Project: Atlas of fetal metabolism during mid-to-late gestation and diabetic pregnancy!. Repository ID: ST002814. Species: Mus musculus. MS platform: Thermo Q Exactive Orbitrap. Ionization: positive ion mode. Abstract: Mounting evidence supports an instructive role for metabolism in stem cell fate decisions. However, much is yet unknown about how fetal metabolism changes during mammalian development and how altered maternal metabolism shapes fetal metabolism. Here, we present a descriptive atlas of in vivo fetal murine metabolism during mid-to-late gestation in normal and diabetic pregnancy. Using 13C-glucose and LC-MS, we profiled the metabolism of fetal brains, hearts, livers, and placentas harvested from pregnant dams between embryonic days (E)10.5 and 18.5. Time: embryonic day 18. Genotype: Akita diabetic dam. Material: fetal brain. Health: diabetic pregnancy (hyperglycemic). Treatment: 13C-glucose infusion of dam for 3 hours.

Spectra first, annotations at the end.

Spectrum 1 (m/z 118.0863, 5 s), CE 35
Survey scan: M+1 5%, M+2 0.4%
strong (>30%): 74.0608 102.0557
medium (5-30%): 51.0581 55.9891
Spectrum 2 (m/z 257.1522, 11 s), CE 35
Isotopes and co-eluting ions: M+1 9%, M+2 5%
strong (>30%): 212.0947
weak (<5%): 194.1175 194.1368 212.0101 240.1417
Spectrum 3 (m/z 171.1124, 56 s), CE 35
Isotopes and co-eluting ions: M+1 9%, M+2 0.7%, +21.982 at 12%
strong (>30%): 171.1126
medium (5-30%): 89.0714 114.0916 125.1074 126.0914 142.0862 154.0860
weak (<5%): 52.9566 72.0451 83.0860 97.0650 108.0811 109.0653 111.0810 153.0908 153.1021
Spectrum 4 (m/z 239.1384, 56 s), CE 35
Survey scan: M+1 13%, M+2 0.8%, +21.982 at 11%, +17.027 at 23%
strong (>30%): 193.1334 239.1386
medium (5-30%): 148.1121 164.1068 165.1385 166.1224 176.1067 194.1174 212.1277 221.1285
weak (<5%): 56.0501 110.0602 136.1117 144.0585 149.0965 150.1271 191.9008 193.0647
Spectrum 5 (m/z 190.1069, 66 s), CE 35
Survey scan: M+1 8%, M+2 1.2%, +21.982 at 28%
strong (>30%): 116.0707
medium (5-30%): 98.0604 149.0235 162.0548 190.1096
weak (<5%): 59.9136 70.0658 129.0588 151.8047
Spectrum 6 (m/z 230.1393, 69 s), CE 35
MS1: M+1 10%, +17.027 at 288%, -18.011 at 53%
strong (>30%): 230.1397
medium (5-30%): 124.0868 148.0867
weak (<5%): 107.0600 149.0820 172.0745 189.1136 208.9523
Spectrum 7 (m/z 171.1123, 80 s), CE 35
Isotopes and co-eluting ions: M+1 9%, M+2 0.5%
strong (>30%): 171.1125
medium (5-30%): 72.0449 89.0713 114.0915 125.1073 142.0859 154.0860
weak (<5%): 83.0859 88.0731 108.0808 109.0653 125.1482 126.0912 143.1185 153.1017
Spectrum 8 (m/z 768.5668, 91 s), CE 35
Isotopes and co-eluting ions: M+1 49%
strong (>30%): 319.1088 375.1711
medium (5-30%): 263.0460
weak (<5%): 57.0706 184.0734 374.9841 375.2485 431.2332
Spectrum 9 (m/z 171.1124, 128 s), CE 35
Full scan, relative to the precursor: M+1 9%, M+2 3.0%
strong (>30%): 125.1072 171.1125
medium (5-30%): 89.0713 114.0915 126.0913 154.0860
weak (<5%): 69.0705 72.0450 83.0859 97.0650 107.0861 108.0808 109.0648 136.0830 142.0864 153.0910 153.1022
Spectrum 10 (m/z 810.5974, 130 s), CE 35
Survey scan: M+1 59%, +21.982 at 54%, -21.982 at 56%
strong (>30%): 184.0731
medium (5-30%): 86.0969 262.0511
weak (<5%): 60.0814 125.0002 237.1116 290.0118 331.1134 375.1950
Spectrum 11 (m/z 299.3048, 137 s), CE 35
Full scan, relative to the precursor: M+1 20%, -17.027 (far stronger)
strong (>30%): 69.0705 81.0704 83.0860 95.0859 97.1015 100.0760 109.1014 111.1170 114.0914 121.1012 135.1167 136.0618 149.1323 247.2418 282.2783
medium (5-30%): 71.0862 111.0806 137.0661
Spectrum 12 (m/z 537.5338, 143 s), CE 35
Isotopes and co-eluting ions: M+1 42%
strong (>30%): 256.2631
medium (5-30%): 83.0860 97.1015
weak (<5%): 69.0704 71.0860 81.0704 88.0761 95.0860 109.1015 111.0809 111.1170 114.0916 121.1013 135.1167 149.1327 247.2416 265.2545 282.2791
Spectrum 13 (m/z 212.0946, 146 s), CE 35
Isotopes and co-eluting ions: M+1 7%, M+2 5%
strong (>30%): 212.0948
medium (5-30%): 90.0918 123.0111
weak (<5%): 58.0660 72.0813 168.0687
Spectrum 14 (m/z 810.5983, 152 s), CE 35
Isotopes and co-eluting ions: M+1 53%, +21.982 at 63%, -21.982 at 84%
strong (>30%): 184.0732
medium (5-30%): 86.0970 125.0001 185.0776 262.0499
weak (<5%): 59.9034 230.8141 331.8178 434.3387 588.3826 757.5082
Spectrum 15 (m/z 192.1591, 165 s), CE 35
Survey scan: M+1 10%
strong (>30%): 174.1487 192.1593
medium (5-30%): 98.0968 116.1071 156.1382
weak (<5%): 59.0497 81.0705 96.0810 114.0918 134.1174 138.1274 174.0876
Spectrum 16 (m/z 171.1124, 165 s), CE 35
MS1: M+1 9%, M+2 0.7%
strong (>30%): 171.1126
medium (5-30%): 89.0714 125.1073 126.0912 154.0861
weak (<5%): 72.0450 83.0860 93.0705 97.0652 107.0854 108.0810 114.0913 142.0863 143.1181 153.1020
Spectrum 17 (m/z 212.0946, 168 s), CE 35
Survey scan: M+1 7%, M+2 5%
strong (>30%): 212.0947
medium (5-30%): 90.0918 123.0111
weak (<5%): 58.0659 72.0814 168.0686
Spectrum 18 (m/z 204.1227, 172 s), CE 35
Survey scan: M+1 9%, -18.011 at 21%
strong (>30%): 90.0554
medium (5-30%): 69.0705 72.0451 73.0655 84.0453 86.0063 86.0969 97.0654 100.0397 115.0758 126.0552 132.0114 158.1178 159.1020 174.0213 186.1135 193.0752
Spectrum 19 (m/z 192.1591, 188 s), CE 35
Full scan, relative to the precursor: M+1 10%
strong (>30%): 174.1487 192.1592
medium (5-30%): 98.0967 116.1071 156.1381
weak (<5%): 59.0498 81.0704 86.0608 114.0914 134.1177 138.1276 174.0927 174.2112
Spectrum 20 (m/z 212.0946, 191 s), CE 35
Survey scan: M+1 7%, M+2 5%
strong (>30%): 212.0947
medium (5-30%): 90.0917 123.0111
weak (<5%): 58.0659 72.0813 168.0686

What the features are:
1 (118.0863): Ion formula C5H12NO2+; adduct and structure open.
Peaks:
m/z 74.0608 C3H8NO+ (C2H4O lost)
m/z 102.0557 C4H8NO2+ (CH4 lost)
2 (257.1522): Unknown.
3 (171.1124): Ion formula C8H15N2O2+; adduct and structure open. Confidence 0.99.
Possible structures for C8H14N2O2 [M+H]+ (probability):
1,5-diazecane-2,6-dione, O=C1CCCCNC(=O)CCN1, p=0.10
other, p=0.90
Peaks:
m/z 72.0451 C3H6NO+ (C5H9NO lost)
m/z 83.0860 C6H11+ (C2H4N2O2 lost)
m/z 89.0714 C3H9N2O+ (C5H6O lost)
m/z 108.0811 C7H10N+ (CH5NO2 lost)
m/z 114.0916 C6H12NO+ (C2H3NO lost)
m/z 125.1074 C7H13N2+ (CH2O2 lost)
m/z 126.0914 C7H12NO+ (CH3NO lost)
m/z 142.0862 C7H12NO2+ (CH3N lost)
m/z 153.1021 C8H13N2O+ (H2O lost)
m/z 154.0860 C8H12NO2+ (NH3 lost)
m/z 171.1126 C8H15N2O2+ (precursor)
4 (239.1384): Ion formula C12H19N2O3+; adduct and structure open. Class: Carboxylic acids and derivatives. Confidence 0.98.
Peaks:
m/z 56.0501 C3H6N+ (C9H13NO3 lost)
m/z 148.1121 C10H14N+ (C2H5NO3 lost)
m/z 164.1068 C10H14NO+ (C2H5NO2 lost)
m/z 165.1385 C10H17N2+ (C2H2O3 lost)
m/z 166.1224 C10H16NO+ (C2H3NO2 lost)
m/z 176.1067 C11H14NO+ (CH5NO2 lost)
m/z 193.1334 C11H17N2O+ (CH2O2 lost)
m/z 194.1174 C11H16NO2+ (CH3NO lost)
m/z 212.1277 C11H18NO3+ (HCN lost)
m/z 221.1285 C12H17N2O2+ (H2O lost)
m/z 239.1386 C12H19N2O3+ (precursor)
5 (190.1069): Ion formula C8H16NO4+; adduct and structure open. Class: Carboxylic acids and derivatives. Confidence 1.00.
Peaks:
m/z 98.0604 C5H8NO+ (C3H8O3 lost)
m/z 116.0707 C5H10NO2+ (C3H6O2 lost)
m/z 190.1096 C8H16NO4+ (precursor)
6 (230.1393): Ion formula C12H16N5+; adduct and structure open.
Peaks:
m/z 107.0600 C6H7N2+ (C6H9N3 lost)
m/z 124.0868 C6H10N3+ (C6H6N2 lost)
m/z 148.0867 C8H10N3+ (C4H6N2 lost)
m/z 149.0820 C7H9N4+ (C5H7N lost)
m/z 172.0745 C9H8N4+•
m/z 189.1136 C10H13N4+ (C2H3N lost)
m/z 230.1397 C12H16N5+ (precursor)
7 (171.1123): Ion formula C8H15N2O2+; adduct and structure open. Confidence 0.99.
Possible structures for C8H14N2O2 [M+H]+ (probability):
1,5-diazecane-2,6-dione, O=C1CCCCNC(=O)CCN1, p=0.10
other, p=0.90
Peaks:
m/z 72.0449 C3H6NO+ (C5H9NO lost)
m/z 83.0859 C6H11+ (C2H4N2O2 lost)
m/z 89.0713 C3H9N2O+ (C5H6O lost)
m/z 108.0808 C7H10N+ (CH5NO2 lost)
m/z 114.0915 C6H12NO+ (C2H3NO lost)
m/z 125.1073 C7H13N2+ (CH2O2 lost)
m/z 126.0912 C7H12NO+ (CH3NO lost)
m/z 142.0859 C7H12NO2+ (CH3N lost)
m/z 153.1017 C8H13N2O+ (H2O lost)
m/z 154.0860 C8H12NO2+ (NH3 lost)
m/z 171.1125 C8H15N2O2+ (precursor)
8 (768.5668): Unassigned.
9 (171.1124): Ion formula C8H15N2O2+; adduct and structure open.
Possible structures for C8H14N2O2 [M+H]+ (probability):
1,5-diazecane-2,6-dione, O=C1CCCCNC(=O)CCN1, p=0.10
other, p=0.90
Peaks:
m/z 72.0450 C3H6NO+ (C5H9NO lost)
m/z 83.0859 C6H11+ (C2H4N2O2 lost)
m/z 89.0713 C3H9N2O+ (C5H6O lost)
m/z 108.0808 C7H10N+ (CH5NO2 lost)
m/z 114.0915 C6H12NO+ (C2H3NO lost)
m/z 125.1072 C7H13N2+ (CH2O2 lost)
m/z 126.0913 C7H12NO+ (CH3NO lost)
m/z 142.0864 C7H12NO2+ (CH3N lost)
m/z 153.1022 C8H13N2O+ (H2O lost)
m/z 154.0860 C8H12NO2+ (NH3 lost)
m/z 171.1125 C8H15N2O2+ (precursor)
10 (810.5974): phosphatidylcholine; PC 38:4; C46H84NO8P; [M+H]+. Sum composition; the individual chains are not resolved.
Peaks:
m/z 86.0969 C5H12N+
m/z 184.0731 C5H15NO4P+
11 (299.3048): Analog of FA 18:1 amide; mass difference +17.0265, +H3N. That gives C18H39N2O+. Most simply ammonia added, most simply the ammonium adduct of the same compound, position undetermined.
Peaks:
m/z 69.0705 C5H9+
m/z 71.0862 C5H11+
m/z 81.0704 C6H9+
m/z 83.0860 C6H11+
m/z 95.0859 C7H11+
m/z 97.1015 C7H13+
m/z 100.0760 C5H10NO+ (C13H29N lost)
m/z 109.1014 C8H13+ (C10H26N2O lost)
m/z 111.0806 C7H11O+ (C11H28N2 lost)
m/z 111.1170 C8H15+ (C10H24N2O lost)
m/z 114.0914 C6H12NO+ (C12H27N lost)
m/z 121.1012 C9H13+ (C9H26N2O lost)
m/z 135.1167 C10H15+ (C8H24N2O lost)
m/z 149.1323 C11H17+ (C7H22N2O lost)
m/z 282.2783 C18H36NO+ (NH3 lost)
12 (537.5338): Ion formula C34H69N2O2+; adduct and structure open.
Peaks:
m/z 83.0860 C6H11+
m/z 95.0860 C7H11+
m/z 97.1015 C7H13+
m/z 135.1167 C10H15+
m/z 256.2631 C16H34NO+
13 (212.0946): Ion formula C7H18NO4S+; adduct and structure open. Confidence 1.00.
Peaks:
m/z 58.0660 C3H8N+ (C4H10O4S lost)
m/z 72.0813 C4H10N+ (C3H8O4S lost)
m/z 90.0918 C4H12NO+ (C3H6O3S lost)
m/z 123.0111 C3H7O3S+ (C4H11NO lost)
m/z 168.0687 C5H14NO3S+ (C2H4O lost)
m/z 212.0948 C7H18NO4S+ (precursor)
14 (810.5983): phosphatidylcholine; PC 38:4; C46H84NO8P; [M+H]+. Sum composition; the individual chains are not resolved.
Peaks:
m/z 86.0970 C5H12N+
m/z 125.0001 C2H6O4P+
m/z 184.0732 C5H15NO4P+
m/z 434.3387 C23H49NO4P+
15 (192.1591): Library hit: Triisopropanolamine; C9H21NO3; [M+H]+; OC(C)CN(CC(C)O)CC(C)O.
Peaks:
m/z 59.0497 C3H7O+ (C6H15NO2 lost)
m/z 81.0705 C6H9+ (C3H13NO3 lost)
m/z 96.0810 C6H10N+ (C3H12O3 lost)
m/z 98.0968 C6H12N+ (C3H10O3 lost)
m/z 114.0918 C6H12NO+ (C3H10O2 lost)
m/z 116.1071 C6H14NO+ (C3H8O2 lost)
m/z 138.1274 C9H16N+ (3 H2O lost)
m/z 156.1382 C9H18NO+ (2 H2O lost)
m/z 174.1487 C9H20NO2+ (H2O lost)
m/z 192.1593 C9H22NO3+ (precursor)
16 (171.1124): Ion formula C8H15N2O2+; adduct and structure open. Confidence 0.99.
Possible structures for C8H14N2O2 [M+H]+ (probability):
1,5-diazecane-2,6-dione, O=C1CCCCNC(=O)CCN1, p=0.10
other, p=0.90
Peaks:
m/z 72.0450 C3H6NO+ (C5H9NO lost)
m/z 83.0860 C6H11+ (C2H4N2O2 lost)
m/z 89.0714 C3H9N2O+ (C5H6O lost)
m/z 108.0810 C7H10N+ (CH5NO2 lost)
m/z 114.0913 C6H12NO+ (C2H3NO lost)
m/z 125.1073 C7H13N2+ (CH2O2 lost)
m/z 126.0912 C7H12NO+ (CH3NO lost)
m/z 142.0863 C7H12NO2+ (CH3N lost)
m/z 153.1020 C8H13N2O+ (H2O lost)
m/z 154.0861 C8H12NO2+ (NH3 lost)
m/z 171.1126 C8H15N2O2+ (precursor)
17 (212.0946): Ion formula C7H18NO4S+; adduct and structure open. Class: Organic sulfonic acids and derivatives.
Peaks:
m/z 58.0659 C3H8N+ (C4H10O4S lost)
m/z 72.0814 C4H10N+ (C3H8O4S lost)
m/z 90.0918 C4H12NO+ (C3H6O3S lost)
m/z 123.0111 C3H7O3S+ (C4H11NO lost)
m/z 168.0686 C5H14NO3S+ (C2H4O lost)
m/z 212.0947 C7H18NO4S+ (precursor)
18 (204.1227): Ion formula C9H18NO4+; adduct and structure open. Confidence 0.99.
Peaks:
m/z 69.0705 C5H9+ (C4H9NO4 lost)
m/z 72.0451 C3H6NO+ (C6H12O3 lost)
m/z 73.0655 C4H9O+ (C5H9NO3 lost)
m/z 84.0453 C4H6NO+ (C5H12O3 lost)
m/z 86.0969 C5H12N+ (C4H6O4 lost)
m/z 90.0554 C3H8NO2+ (C6H10O2 lost)
m/z 97.0654 C6H9O+ (C3H9NO3 lost)
m/z 100.0397 C4H6NO2+ (C5H12O2 lost)
m/z 115.0758 C6H11O2+ (C3H7NO2 lost)
m/z 126.0552 C6H8NO2+ (C3H10O2 lost)
m/z 158.1178 C8H16NO2+ (CH2O2 lost)
m/z 159.1020 C8H15O3+ (CH3NO lost)
19 (192.1591): [M+H]+, C9H21NO3, CC(O)CN(CC(C)O)CC(C)O, Triisopropanolamine [level 2].
Peaks:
m/z 59.0498 C3H7O+ (C6H15NO2 lost)
m/z 81.0704 C6H9+ (C3H13NO3 lost)
m/z 98.0967 C6H12N+ (C3H10O3 lost)
m/z 114.0914 C6H12NO+ (C3H10O2 lost)
m/z 116.1071 C6H14NO+ (C3H8O2 lost)
m/z 138.1276 C9H16N+ (3 H2O lost)
m/z 156.1381 C9H18NO+ (2 H2O lost)
m/z 174.1487 C9H20NO2+ (H2O lost)
m/z 192.1592 C9H22NO3+ (precursor)
20 (212.0946): Ion formula C7H18NO4S+; adduct and structure open. Class: Organic sulfonic acids and derivatives. Confidence 1.00.
Peaks:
m/z 58.0659 C3H8N+ (C4H10O4S lost)
m/z 72.0813 C4H10N+ (C3H8O4S lost)
m/z 90.0917 C4H12NO+ (C3H6O3S lost)
m/z 123.0111 C3H7O3S+ (C4H11NO lost)
m/z 168.0686 C5H14NO3S+ (C2H4O lost)
m/z 212.0947 C7H18NO4S+ (precursor)
